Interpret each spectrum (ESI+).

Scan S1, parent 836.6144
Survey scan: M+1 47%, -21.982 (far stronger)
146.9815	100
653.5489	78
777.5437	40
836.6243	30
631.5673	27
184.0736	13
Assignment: [M+Na]+ of PC 38:2, C46H88NO8P. Another ion of the same compound would help confirm this. Estimated probability 0.93. RT 930 s. Collision energy 30.
Peak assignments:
146.9815 C2H5NaO4P+
631.5673 C44H73NO+•
653.5489 C43H73O4+

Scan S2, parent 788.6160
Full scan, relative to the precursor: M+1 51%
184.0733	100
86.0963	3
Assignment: C44H87NO8P+; most likely C44H86NO8P as [M+H]+. No structure assigned. Class: Glycerophospholipids. Estimated probability 0.99. RT 930 s. Collision energy 30.
Peak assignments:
184.0733 C5H15NO4P+

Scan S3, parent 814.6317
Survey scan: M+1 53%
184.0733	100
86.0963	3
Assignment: C46H89NO8P+; most likely C46H88NO8P as [M+H]+. No structure assigned. Class: Glycerophospholipids. Estimated probability 1.00. RT 930 s. Collision energy 30.
Peak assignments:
184.0733 C5H15NO4P+

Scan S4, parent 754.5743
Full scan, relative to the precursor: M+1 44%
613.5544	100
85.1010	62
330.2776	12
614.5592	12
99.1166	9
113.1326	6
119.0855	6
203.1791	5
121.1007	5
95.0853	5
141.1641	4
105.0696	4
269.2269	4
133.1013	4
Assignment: C43H81NO7P+; most likely C43H80NO7P as [M+H]+. No structure assigned. Class: Glycerophospholipids. Estimated probability 0.94. RT 930 s. Collision energy 30.
Peak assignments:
85.1010 C6H13+
95.0853 C7H11+
99.1166 C7H15+
105.0696 C8H9+
113.1326 C8H17+
119.0855 C9H11+
121.1007 C9H13+
141.1641 C10H21+
203.1791 C15H23+
330.2776 C22H36NO+
613.5544 C41H73O3+

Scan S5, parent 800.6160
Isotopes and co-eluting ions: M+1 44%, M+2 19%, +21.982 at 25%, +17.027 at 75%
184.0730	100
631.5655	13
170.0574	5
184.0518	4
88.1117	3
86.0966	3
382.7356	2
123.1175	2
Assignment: The ion is C45H87NO8P+. Class: Glycerophospholipids. Estimated probability 0.99. RT 931 s. Collision energy 30.
Peak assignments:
170.0574 C4H13NO4P+
184.0730 C5H15NO4P+
631.5655 C41H75O4+

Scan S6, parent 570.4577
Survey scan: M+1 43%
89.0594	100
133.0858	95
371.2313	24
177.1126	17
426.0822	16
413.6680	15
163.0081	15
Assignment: C29H64NO9+; most likely C29H60O9 as [M+NH4]+. No structure assigned. Class: Organooxygen compounds. Estimated probability 0.94. RT 931 s. Collision energy 30.
Structure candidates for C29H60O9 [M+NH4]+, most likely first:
CCCCCCCCCCCC(C)OCCOCCOCCOCCOCCOCCOCCOCCO 26%
CCCCCCCCCCCCCOCCOCCOCCOCCOCCOCCOCCOCCO 14%
CCCCCCCCCCC(CC)OCCOCCOCCOCCOCCOCCOCCOCCO (in silico) 4%
CCCCCCC(CCCCCC)OCCOCCOCCOCCOCCOCCOCCOCCO (in silico) 3%
something else 53%
Peak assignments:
89.0594 C4H9O2+
133.0858 C6H13O3+
177.1126 C8H17O4+

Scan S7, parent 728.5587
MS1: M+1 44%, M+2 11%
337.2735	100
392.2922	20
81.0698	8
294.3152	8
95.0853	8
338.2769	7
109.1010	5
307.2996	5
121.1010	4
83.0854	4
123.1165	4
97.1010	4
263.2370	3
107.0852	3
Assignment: The ion is C41H79NO7P+. Class: Glycerophospholipids. Estimated probability 1.00. RT 932 s. Collision energy 30.
Peak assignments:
81.0698 C6H9+
83.0854 C6H11+
95.0853 C7H11+
109.1010 C8H13+
121.1010 C9H13+
294.3152 C20H40N+
307.2996 C21H39O+
337.2735 C21H37O3+
392.2922 C20H43NO4P+

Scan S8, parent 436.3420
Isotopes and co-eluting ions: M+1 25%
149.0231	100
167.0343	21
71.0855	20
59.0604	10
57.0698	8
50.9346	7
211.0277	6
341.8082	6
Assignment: C26H46NO4+; most likely C26H42O4 as [M+NH4]+. No structure assigned. Class: Benzene and substituted derivatives. Estimated probability 0.94. RT 932 s. Collision energy 30.
Peak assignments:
57.0698 C4H9+
71.0855 C5H11+
149.0231 C8H5O3+
167.0343 C8H7O4+

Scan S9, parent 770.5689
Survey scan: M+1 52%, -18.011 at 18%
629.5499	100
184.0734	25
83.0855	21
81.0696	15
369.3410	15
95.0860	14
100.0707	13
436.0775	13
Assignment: The ion is C43H81NO8P+. Class: Glycerophospholipids. Estimated probability 1.00. RT 932 s. Collision energy 30.
Peak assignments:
81.0696 C6H9+
83.0855 C6H11+
95.0860 C7H11+
184.0734 C5H15NO4P+
629.5499 C41H73O4+

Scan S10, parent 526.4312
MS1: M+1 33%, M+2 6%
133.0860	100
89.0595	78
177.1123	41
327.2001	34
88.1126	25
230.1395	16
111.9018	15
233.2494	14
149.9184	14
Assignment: The ion is C27H60NO8+. Class: Organooxygen compounds. Estimated probability 0.99. RT 932 s. Collision energy 30.
Peak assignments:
327.2001 C14H31O8+

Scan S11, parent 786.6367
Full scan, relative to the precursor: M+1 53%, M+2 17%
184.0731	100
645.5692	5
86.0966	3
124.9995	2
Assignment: The ion is C45H89NO7P+. Class: Glycerophospholipids. Estimated probability 0.91. RT 932 s. Collision energy 30.
Peak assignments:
184.0731 C5H15NO4P+

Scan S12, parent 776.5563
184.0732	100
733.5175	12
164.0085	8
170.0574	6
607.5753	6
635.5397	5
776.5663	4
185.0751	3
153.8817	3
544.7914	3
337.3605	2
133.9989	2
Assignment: The ion is C43H80NNaO7P+. Class: Glycerophospholipids. Another ion of the same compound would help confirm this. Estimated probability 0.90. RT 933 s. Collision energy 30.
Peak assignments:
164.0085 C2H8NNaO4P+

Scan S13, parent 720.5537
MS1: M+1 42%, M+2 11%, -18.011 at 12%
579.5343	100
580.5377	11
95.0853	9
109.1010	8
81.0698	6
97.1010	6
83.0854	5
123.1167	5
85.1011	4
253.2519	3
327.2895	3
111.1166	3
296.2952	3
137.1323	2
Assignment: Lipid: PE 34:0 (C39H78NO8P, [M+H]+). RT 933 s. Collision energy 30.
Peak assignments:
81.0698 C6H9+
83.0854 C6H11+
85.1011 C6H13+
95.0853 C7H11+
97.1010 C7H13+
109.1010 C8H13+
123.1167 C9H15+
579.5343 C37H71O4+

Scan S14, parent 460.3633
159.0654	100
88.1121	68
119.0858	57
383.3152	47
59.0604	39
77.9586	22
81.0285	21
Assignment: The ion is C25H50NO6+. Estimated probability 0.96. RT 934 s. Collision energy 30.
Peak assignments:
119.0858 C9H11+
159.0654 C7H11O4+
383.3152 C23H43O4+ loss of C2H7NO2

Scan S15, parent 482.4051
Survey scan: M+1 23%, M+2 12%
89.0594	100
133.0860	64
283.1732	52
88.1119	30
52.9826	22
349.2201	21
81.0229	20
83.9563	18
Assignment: The ion is C25H56NO7+. Class: Organooxygen compounds. Estimated probability 0.98. RT 934 s. Collision energy 30.

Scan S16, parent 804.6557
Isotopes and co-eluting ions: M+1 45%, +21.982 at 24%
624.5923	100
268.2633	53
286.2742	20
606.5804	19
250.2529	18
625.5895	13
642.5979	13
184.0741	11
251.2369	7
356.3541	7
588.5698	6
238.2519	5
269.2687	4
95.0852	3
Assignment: [M+H]+ of HexCer 39:0;O4, C45H89NO10. Estimated probability 0.99. RT 935 s. Collision energy 30.
Peak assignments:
238.2519 C16H32N+
250.2529 C17H32N+
251.2369 C17H31O+
268.2633 C17H34NO+
286.2742 C17H36NO2+
606.5804 C39H76NO3+
624.5923 C39H78NO4+
625.5895 C43H77O2+

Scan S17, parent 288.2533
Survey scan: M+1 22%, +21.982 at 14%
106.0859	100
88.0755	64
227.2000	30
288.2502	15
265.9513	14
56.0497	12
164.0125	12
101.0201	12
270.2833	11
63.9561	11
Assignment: [M+H]+ of C16H33NO3: Lauryl diethanolamide, CCCCCCCCCCCC(=O)N(CCO)CCO, or an isomer much like it. Class: Fatty Acyls. Estimated probability 0.96. RT 935 s. Collision energy 30.
Structure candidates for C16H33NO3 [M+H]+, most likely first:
Lauryl diethanolamide, CCCCCCCCCCCC(=O)N(CCO)CCO 15%
something else 85%
Peak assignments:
56.0497 C3H6N+
88.0755 C4H10NO+
106.0859 C4H12NO2+
227.2000 C14H27O2+ loss of C2H7NO
288.2502 C16H34NO3+ (precursor)

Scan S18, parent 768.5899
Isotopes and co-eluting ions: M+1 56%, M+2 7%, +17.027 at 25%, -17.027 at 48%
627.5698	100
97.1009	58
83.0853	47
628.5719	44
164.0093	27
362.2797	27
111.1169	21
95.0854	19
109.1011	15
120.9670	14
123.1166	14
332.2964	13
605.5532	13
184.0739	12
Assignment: The ion is C44H83NO7P+. Class: Glycerophospholipids. Estimated probability 0.94. RT 935 s. Collision energy 30.
Peak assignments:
83.0853 C6H11+
95.0854 C7H11+
97.1009 C7H13+
109.1011 C8H13+
111.1169 C8H15+
123.1166 C9H15+
184.0739 C5H15NO4P+
605.5532 C42H71NO+•
627.5698 C42H75O3+

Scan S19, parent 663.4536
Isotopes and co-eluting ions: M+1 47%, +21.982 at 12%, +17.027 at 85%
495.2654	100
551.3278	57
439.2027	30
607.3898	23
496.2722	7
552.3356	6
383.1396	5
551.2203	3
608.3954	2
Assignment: Neutral formula C42H63O4P ([M+H]+); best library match Tris(2,4-di-tert-butylphenyl)phosphate, SMILES c1(C(C)(C)C)cc(C(C)(C)C)ccc1OP(=O)(Oc1ccc(C(C)(C)C)cc1C(C)(C)C)Oc1ccc(C(C)(C)C)cc1C(C)(C)C. Compound class: Organic phosphoric acids and derivatives. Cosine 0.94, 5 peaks. RT 935 s. Collision energy 30.
Peak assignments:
383.1396 C22H24O4P+
439.2027 C26H32O4P+
495.2654 C30H40O4P+
551.3278 C34H48O4P+
607.3898 C38H56O4P+ loss of C4H8

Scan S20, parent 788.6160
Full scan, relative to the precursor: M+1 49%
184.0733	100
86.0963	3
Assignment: C44H87NO8P+; most likely C44H86NO8P as [M+H]+. No structure assigned. Class: Glycerophospholipids. Estimated probability 0.99. RT 936 s. Collision energy 30.
Peak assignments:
184.0733 C5H15NO4P+

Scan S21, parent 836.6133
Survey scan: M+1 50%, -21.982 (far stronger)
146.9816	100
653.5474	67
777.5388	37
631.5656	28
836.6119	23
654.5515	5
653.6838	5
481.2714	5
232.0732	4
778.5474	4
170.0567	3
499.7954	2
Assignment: [M+Na]+ of PC 38:2, C46H88NO8P. Another ion of the same compound would help confirm this. Estimated probability 0.93. RT 937 s. Collision energy 30.
Peak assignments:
146.9816 C2H5NaO4P+
631.5656 C41H75O4+
777.5388 C43H79NaO8P+ loss of C3H9N
836.6119 C46H88NNaO8P+ (precursor)

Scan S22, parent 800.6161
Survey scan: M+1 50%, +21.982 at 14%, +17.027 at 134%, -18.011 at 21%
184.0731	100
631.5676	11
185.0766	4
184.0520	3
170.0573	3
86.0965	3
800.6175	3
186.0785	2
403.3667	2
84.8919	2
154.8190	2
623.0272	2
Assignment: The ion is C45H87NO8P+. Class: Glycerophospholipids. Estimated probability 1.00. RT 937 s. Collision energy 30.
Peak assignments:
184.0731 C5H15NO4P+
631.5676 C44H73NO+•
800.6175 C45H87NO8P+ (precursor)

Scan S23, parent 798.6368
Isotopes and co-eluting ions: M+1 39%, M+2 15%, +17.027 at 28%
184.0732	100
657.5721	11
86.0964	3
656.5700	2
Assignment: [M+H]+ of PC O-38:3, C46H88NO7P (rule-based lipid annotation). RT 937 s. Collision energy 30.
Peak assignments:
184.0732 C5H15NO4P+

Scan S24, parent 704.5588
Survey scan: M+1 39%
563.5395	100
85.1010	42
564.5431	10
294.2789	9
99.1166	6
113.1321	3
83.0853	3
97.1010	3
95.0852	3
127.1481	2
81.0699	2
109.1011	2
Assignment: The ion is C39H79NO7P+. Class: Glycerophospholipids. Estimated probability 0.97. RT 938 s. Collision energy 30.
Peak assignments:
85.1010 C6H13+
99.1166 C7H15+
294.2789 C19H36NO+
563.5395 C37H71O3+

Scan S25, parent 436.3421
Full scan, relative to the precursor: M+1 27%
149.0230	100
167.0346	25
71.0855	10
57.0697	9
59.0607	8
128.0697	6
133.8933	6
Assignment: C26H46NO4+; most likely C26H42O4 as [M+NH4]+. No structure assigned. Class: Benzene and substituted derivatives. Estimated probability 0.95. RT 938 s. Collision energy 30.
Peak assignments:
57.0697 C4H9+
71.0855 C5H11+
149.0230 C8H5O3+

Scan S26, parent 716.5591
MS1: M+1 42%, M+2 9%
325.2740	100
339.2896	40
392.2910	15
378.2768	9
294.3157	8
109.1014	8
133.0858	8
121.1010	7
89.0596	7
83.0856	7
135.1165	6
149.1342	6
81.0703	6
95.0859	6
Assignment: The ion is C40H79NO7P+. Class: Glycerophospholipids. Estimated probability 0.99. RT 938 s. Collision energy 30.
Peak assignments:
81.0703 C6H9+
83.0856 C6H11+
95.0859 C7H11+
109.1014 C8H13+
121.1010 C9H13+
135.1165 C10H15+
294.3157 C20H40N+
325.2740 C20H37O3+
339.2896 C21H39O3+
378.2768 C19H41NO4P+
392.2910 C20H43NO4P+

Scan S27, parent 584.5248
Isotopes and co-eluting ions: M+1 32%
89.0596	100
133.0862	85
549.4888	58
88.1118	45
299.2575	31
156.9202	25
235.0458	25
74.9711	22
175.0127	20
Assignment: The ion is C35H70NO5+. Class: Glycerolipids. Estimated probability 0.98. RT 938 s. Collision energy 30.
Peak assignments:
299.2575 C18H35O3+

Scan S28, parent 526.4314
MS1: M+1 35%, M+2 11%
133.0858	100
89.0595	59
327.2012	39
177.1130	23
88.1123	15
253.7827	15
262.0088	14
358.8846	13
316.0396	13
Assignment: C27H60NO8+; most likely C27H56O8 as [M+NH4]+. No structure assigned. Class: Organooxygen compounds. Estimated probability 0.95. RT 938 s. Collision energy 30.
Structure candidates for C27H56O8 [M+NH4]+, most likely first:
CCCCCCCCCCCCCOCCOCCOCCOCCOCCOCCOCCO 19%
CCCCCCCCCCCC(C)OCCOCCOCCOCCOCCOCCOCCO (in silico) 10%
something else 71%
Peak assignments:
327.2012 C14H31O8+

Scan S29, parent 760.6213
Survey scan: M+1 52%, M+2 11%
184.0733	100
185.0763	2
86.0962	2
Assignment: Lipid: PC O-35:1 (C43H86NO7P, [M+H]+). RT 939 s. Collision energy 30.
Peak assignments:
184.0733 C5H15NO4P+

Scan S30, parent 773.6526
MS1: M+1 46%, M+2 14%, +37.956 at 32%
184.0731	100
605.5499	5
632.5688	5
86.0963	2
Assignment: sphingomyelin; SM 39:1;O2; C44H89N2O6P; [M+H]+. RT 940 s. Collision energy 30.
Peak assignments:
184.0731 C5H15NO4P+

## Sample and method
Instrument: Thermo Orbitrap ID-X Tribrid
Study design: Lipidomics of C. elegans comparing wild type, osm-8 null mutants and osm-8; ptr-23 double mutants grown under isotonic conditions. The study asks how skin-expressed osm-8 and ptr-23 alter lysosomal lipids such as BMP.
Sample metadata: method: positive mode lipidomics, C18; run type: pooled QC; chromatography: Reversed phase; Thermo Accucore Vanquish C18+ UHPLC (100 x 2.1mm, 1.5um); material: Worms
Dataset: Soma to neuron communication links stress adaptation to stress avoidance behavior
